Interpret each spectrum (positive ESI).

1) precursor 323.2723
above 70% of base peak | 323.2731 [C24H35+ (precursor)]
10-30% | 109.1010 [C8H13+] / 187.1483 [C14H19+] / 213.1636 [C16H21+]
below 10% | 52.0632 / 81.0700 [C6H9+] / 83.9979 / 93.0702 [C7H9+] / 95.0854 [C7H11+] / 107.0852 [C8H11+] / 121.1007 [C9H13+] / 123.1168 [C9H15+] / 135.1165 [C10H15+] / 145.1028 / 149.1329 [C11H17+] / 159.1161 [C12H15+] / 161.1324 [C12H17+] / 167.0680 / 215.1788 [C16H23+] / 227.1789 [C17H23+ loss of C7H12] / 253.1963
-> The ion is C24H35+. Estimated probability 0.99. tR 402 s.

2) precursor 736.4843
above 70% of base peak | 103.0390 [C4H7O3+]
30-70% | 87.0441 [C4H7O2+]
10-30% | 71.0858 [C5H11+] / 291.2315 [C19H31O2+]
below 10% | 57.0702 [C4H9+] / 74.0057 / 85.1013 [C6H13+] / 89.0599 [C4H9O2+] / 131.0704 [C6H11O3+] / 133.0856 [C6H13O3+] / 247.2054 [C17H27O+] / 301.8016 / 482.0093 / 495.3688 [C29H51O6+]
-> Ion C37H70NO13+, likely [M+NH4]+ of C37H66O13; structure open. Likely class: Phenol ethers. Estimated probability 0.97. tR 403 s.
Chance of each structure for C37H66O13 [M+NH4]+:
- CCCCCCCCCc1ccc(OCCOCCOCCOCCOCCOCCOCCOCCOCCOCCOCC(=O)O)cc1 0.45
- CCC(C)CCC(CC)c1ccc(OCCOCCOCCOCCOCCOCCOCCOCCOCCOCCOCC(=O)O)cc1 0.07
- none of these 0.48

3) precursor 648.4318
above 70% of base peak | 103.0388 [C4H7O3+]
30-70% | 87.0441 [C4H7O2+]
10-30% | 71.0857 [C5H11+] / 131.0702 [C6H11O3+] / 133.0858 [C6H13O3+] / 291.2307 [C19H31O2+]
below 10% | 57.0703 [C4H9+] / 85.1010 [C6H13+] / 87.1226 / 87.8987 / 89.0596 [C4H9O2+] / 103.0750 / 121.0643 [C8H9O+] / 147.0809 [C10H11O+] / 175.0954 / 191.0911 [C8H15O5+] / 573.0782
-> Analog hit: Nonoxynol-9 | CCCCCCCCCc1ccc(OCCOCCOCCOCCOCCOCCOCCOCCOCCO)cc1 | [M+NH4]+ | delta +13.9793 | +O -H2. Likely C33H58O11, observed as [M+NH4]+. The scaffold is a hypothesis. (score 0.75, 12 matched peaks). tR 404 s.

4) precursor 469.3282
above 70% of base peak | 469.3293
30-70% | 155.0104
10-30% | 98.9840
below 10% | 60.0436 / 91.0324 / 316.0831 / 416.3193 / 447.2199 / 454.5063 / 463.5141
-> The ion is C28H46NaO4+. Another ion of the same compound would help confirm this. Estimated probability 0.90. tR 406 s.

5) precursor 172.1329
above 70% of base peak | 109.1011 [C8H13+ loss of CH5NO2]
30-70% | 67.0545 [C5H7+]
10-30% | 72.0446 / 89.0709 / 122.0191 / 149.9403 / 150.0142
below 10% | 55.0547 [C4H7+] / 59.0496 [C3H7O+] / 71.0495 / 81.0700 [C6H9+ loss of C3H9NO2] / 83.0857 [C6H11+ loss of C3H7NO2] / 88.9525 / 90.9033 / 93.0699 / 95.0854 [C7H11+ loss of C2H7NO2] / 111.0803 [C7H11O+ loss of C2H7NO] / 119.0854 [C9H11+ loss of 2 H2O + NH3] / 131.9297 / 132.0035 / 137.0964 [C9H13O+ loss of H2O + NH3] / 148.9765 / 155.1064 [C9H15O2+ loss of NH3]
-> Ion C9H18NO2+, likely [M+NH4]+ of C9H14O2; structure open. Estimated probability 0.93. tR 422 s.

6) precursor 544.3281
above 70% of base peak | 151.0754 [C9H11O2+]
30-70% | 191.1066 [C12H15O2+] / 429.3345
10-30% | 205.1210
below 10% | 71.9400
-> Ion C28H50NO7S+, likely [M+NH4]+ of C28H46O7S; structure open. Likely class: Prenol lipids. Estimated probability 0.98. tR 428 s.
Chance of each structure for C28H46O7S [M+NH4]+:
- Cc1c(OS(=O)(=O)O)cc2c(c1C)OC(C)(CCCC(C)CCCC(C)CCCC(C)C(=O)O)CC2 (in silico) 0.20
- Cc1c(OS(=O)(=O)O)cc2c(c1C)OC(C)(CCCCC(C)CCC(C)CCCC(C)C(=O)O)CC2 0.03
- none of these 0.77

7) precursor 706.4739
above 70% of base peak | 73.0286 [C3H5O2+]
10-30% | 71.0858 [C5H11+] / 85.1012 [C6H13+] / 89.0598 [C4H9O2+] / 133.0854 [C6H13O3+]
below 10% | 57.0703 [C4H9+] / 87.0440 [C4H7O2+] / 121.0652 [C8H9O+] / 165.0919 [C10H13O2+] / 205.1069 [C9H17O5+] / 247.2056 [C17H27O+] / 287.1292 / 291.2302 / 316.2966 / 656.6104 / 676.7392
-> Ion C36H68NO12+, likely [M+NH4]+ of C36H64O12; structure open. Estimated probability 0.92. tR 429 s.
Chance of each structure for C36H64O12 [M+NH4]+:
- CCCCCCCCCc1ccc(OCCOCCOCCOCCOCCOCCOCCOCCOCCOCCOC=O)cc1 (in silico) 0.15
- CCCCCCCCCc1ccc(OCCOCCOCCOCCOCCOCCOCCOCCOCCOCC(=O)OC)cc1 0.08
- CCCCCCCCCc1ccc(OCCOCCOCCOCCOCCOCCOCCOCCOCCOCCC(=O)O)cc1 0.07
- none of these 0.70

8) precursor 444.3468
above 70% of base peak | 444.3477 [C28H46NO3+ (precursor)]
10-30% | 104.1069 [C5H14NO+] / 149.0961 [C10H13O+] / 165.0908 [C10H13O2+]
below 10% | 104.0523 / 107.0857 [C8H11+] / 109.1011 [C8H13+] / 119.0862 [C9H11+] / 148.8960 / 166.0936
-> Tentative composition C28H46NO3+. Estimated probability 0.84. tR 430 s.

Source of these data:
Organism or sample type: Rattus norvegicus
MS platform: maXis
Study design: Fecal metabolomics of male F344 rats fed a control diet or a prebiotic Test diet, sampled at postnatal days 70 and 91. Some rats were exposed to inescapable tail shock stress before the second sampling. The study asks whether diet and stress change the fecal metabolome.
Material: feces
Method: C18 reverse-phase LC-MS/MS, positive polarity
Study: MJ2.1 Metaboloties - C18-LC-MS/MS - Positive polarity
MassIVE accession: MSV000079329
